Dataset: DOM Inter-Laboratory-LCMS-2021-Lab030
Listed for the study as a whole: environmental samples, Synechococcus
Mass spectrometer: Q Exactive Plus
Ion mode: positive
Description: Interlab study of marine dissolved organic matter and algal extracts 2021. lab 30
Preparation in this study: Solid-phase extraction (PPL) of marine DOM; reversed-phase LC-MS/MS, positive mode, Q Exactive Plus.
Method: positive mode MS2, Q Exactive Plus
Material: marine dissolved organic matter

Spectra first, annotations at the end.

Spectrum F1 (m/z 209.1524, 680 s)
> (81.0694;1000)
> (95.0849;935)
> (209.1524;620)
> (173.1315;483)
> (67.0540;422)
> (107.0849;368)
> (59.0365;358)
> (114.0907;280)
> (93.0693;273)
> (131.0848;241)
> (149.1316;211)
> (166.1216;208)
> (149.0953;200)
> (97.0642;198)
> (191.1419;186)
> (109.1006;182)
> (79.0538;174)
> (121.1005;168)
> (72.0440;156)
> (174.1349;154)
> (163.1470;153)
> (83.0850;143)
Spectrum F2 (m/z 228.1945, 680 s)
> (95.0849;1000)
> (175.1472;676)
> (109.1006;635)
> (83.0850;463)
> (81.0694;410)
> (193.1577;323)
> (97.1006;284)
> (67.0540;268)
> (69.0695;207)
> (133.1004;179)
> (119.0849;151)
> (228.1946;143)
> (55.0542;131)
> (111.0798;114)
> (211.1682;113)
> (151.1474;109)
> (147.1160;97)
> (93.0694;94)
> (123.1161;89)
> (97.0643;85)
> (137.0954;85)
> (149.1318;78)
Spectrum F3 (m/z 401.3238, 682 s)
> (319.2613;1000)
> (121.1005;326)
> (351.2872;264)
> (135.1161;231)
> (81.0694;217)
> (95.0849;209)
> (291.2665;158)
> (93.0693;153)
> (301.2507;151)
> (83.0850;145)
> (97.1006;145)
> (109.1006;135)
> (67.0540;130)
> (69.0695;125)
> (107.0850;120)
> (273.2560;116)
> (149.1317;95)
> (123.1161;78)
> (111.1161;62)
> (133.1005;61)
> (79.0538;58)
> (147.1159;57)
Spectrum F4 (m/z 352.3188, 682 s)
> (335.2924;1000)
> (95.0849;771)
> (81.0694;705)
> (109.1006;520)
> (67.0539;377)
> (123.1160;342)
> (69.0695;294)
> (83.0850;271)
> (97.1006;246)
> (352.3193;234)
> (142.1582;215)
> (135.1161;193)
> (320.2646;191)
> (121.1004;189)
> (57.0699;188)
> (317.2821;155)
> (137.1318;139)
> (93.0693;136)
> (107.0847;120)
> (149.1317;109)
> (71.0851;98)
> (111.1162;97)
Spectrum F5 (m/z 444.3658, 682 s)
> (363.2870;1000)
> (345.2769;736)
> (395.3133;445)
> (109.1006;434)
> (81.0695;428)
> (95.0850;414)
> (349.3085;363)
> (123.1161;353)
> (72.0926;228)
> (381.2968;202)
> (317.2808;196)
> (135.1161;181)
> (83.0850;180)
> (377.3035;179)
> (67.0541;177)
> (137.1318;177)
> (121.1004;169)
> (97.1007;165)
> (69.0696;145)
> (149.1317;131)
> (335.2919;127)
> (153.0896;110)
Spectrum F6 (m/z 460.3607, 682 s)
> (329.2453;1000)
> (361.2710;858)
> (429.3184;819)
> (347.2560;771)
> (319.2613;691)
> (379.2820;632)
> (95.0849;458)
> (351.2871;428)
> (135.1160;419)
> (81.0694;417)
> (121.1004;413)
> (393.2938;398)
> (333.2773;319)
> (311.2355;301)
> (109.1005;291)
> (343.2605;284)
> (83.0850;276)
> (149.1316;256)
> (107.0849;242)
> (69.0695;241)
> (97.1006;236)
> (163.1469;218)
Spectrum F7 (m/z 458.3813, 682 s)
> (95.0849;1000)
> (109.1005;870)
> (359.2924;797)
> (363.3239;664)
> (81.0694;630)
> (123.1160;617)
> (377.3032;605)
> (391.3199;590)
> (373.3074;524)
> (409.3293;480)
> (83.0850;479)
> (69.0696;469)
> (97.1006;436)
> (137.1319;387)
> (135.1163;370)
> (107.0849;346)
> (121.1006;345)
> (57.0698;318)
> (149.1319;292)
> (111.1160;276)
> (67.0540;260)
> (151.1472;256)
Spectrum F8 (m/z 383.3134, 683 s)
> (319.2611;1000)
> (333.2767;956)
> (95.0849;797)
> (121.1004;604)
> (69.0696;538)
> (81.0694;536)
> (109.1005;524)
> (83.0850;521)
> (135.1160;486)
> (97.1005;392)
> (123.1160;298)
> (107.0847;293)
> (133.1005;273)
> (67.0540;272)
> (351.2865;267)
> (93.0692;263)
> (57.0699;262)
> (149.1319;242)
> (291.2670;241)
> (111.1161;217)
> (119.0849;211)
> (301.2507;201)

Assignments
F1 (209.1524): The ion is C13H21O2+. (p = 1.00).
Peak assignments: 67.0540 C5H7+ | 79.0538 C6H7+ | 81.0694 C6H9+ | 83.0850 C6H11+ | 93.0693 C7H9+ | 95.0849 C7H11+ | 97.0642 C6H9O+ | 107.0849 C8H11+ | 109.1006 C8H13+ | 121.1005 C9H13+ | 131.0848 C10H11+ | 149.0953 C10H13O+ | 149.1316 C11H17+ | 163.1470 C12H19+ | 173.1315 C13H17+ | 191.1419 C13H19O+ | 209.1524 C13H21O2+ precursor
F2 (228.1945): The ion is C13H26NO2+. Class: Fatty Acyls. (p = 1.00).
Peak assignments: 55.0542 C4H7+ | 67.0540 C5H7+ | 69.0695 C5H9+ | 81.0694 C6H9+ | 83.0850 C6H11+ | 93.0694 C7H9+ | 95.0849 C7H11+ | 97.0643 C6H9O+ | 97.1006 C7H13+ | 109.1006 C8H13+ | 111.0798 C7H11O+ | 119.0849 C9H11+ | 123.1161 C9H15+ | 133.1004 C10H13+ | 147.1160 C11H15+ | 149.1318 C11H17+ | 151.1474 C11H19+ | 175.1472 C13H19+ | 193.1577 C13H21O+ | 211.1682 C13H23O2+ | 228.1946 C13H26NO2+ precursor
F3 (401.3238): Ion C23H45O5+, likely [M+H]+ of C23H44O5; structure open.
Peak assignments: 67.0540 C5H7+ | 69.0695 C5H9+ | 79.0538 C6H7+ | 81.0694 C6H9+ | 83.0850 C6H11+ | 93.0693 C7H9+ | 95.0849 C7H11+ | 97.1006 C7H13+ | 107.0850 C8H11+ | 109.1006 C8H13+ | 111.1161 C8H15+ | 121.1005 C9H13+ | 123.1161 C9H15+ | 133.1005 C10H13+ | 135.1161 C10H15+ | 147.1159 C11H15+ | 149.1317 C11H17+ | 273.2560 C20H33+ | 291.2665 C20H35O+ | 301.2507 C21H33O+ | 319.2613 C21H35O2+ | 351.2872 C22H39O3+
F4 (352.3188): The ion is C22H42NO2+. (p = 1.00).
Peak assignments: 57.0699 C4H9+ | 67.0539 C5H7+ | 69.0695 C5H9+ | 71.0851 C5H11+ | 81.0694 C6H9+ | 83.0850 C6H11+ | 93.0693 C7H9+ | 95.0849 C7H11+ | 97.1006 C7H13+ | 107.0847 C8H11+ | 109.1006 C8H13+ | 111.1162 C8H15+ | 121.1004 C9H13+ | 123.1160 C9H15+ | 135.1161 C10H15+ | 137.1318 C10H17+ | 149.1317 C11H17+ | 317.2821 C22H37O+ | 335.2924 C22H39O2+ | 352.3193 C22H42NO2+ precursor
F5 (444.3658): Ion C25H50NO5+, likely [M+NH4]+ of C25H46O5; structure open. (p = 0.98).
Peak assignments: 67.0541 C5H7+ | 69.0696 C5H9+ | 81.0695 C6H9+ | 83.0850 C6H11+ | 95.0850 C7H11+ | 97.1007 C7H13+ | 109.1006 C8H13+ | 121.1004 C9H13+ | 123.1161 C9H15+ | 135.1161 C10H15+ | 137.1318 C10H17+ | 149.1317 C11H17+ | 153.0896 C9H13O2+ | 335.2919 C22H39O2+ | 345.2769 C23H37O2+ | 349.3085 C23H41O2+ | 363.2870 C23H39O3+ | 377.3035 C24H41O3+ | 381.2968 C23H41O4+ | 395.3133 C24H43O4+
F6 (460.3607): Ion C25H50NO6+, likely [M+NH4]+ of C25H46O6; structure open.
Peak assignments: 69.0695 C5H9+ | 81.0694 C6H9+ | 83.0850 C6H11+ | 95.0849 C7H11+ | 97.1006 C7H13+ | 107.0849 C8H11+ | 109.1005 C8H13+ | 121.1004 C9H13+ | 135.1160 C10H15+ | 149.1316 C11H17+ | 163.1469 C12H19+ | 329.2453 C22H33O2+ | 333.2773 C22H37O2+ | 343.2605 C23H35O2+ | 347.2560 C22H35O3+ | 351.2871 C22H39O3+ | 361.2710 C23H37O3+ | 379.2820 C23H39O4+ | 429.3184 C24H45O6+
F7 (458.3813): The ion is C26H52NO5+.
Peak assignments: 57.0698 C4H9+ | 67.0540 C5H7+ | 69.0696 C5H9+ | 81.0694 C6H9+ | 83.0850 C6H11+ | 95.0849 C7H11+ | 97.1006 C7H13+ | 107.0849 C8H11+ | 109.1005 C8H13+ | 111.1160 C8H15+ | 121.1006 C9H13+ | 123.1160 C9H15+ | 135.1163 C10H15+ | 137.1319 C10H17+ | 149.1319 C11H17+ | 151.1472 C11H19+ | 359.2924 C24H39O2+ | 363.3239 C24H43O2+ | 373.3074 C25H41O2+ | 377.3032 C24H41O3+ | 409.3293 C25H45O4+
F8 (383.3134): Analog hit: FA 18:1;O methyl ester | [M+H-H2O]+ | delta +88.0524 | +C4H8O2. That gives C23H43O4+. The scaffold is a hypothesis.
Peak assignments: 57.0699 C4H9+ | 67.0540 C5H7+ | 69.0696 C5H9+ | 81.0694 C6H9+ | 83.0850 C6H11+ | 93.0692 C7H9+ | 95.0849 C7H11+ | 97.1005 C7H13+ | 107.0847 C8H11+ | 109.1005 C8H13+ | 111.1161 C8H15+ | 119.0849 C9H11+ | 121.1004 C9H13+ | 123.1160 C9H15+ | 133.1005 C10H13+ | 135.1160 C10H15+ | 149.1319 C11H17+ | 333.2767 C22H37O2+ | 351.2865 C22H39O3+
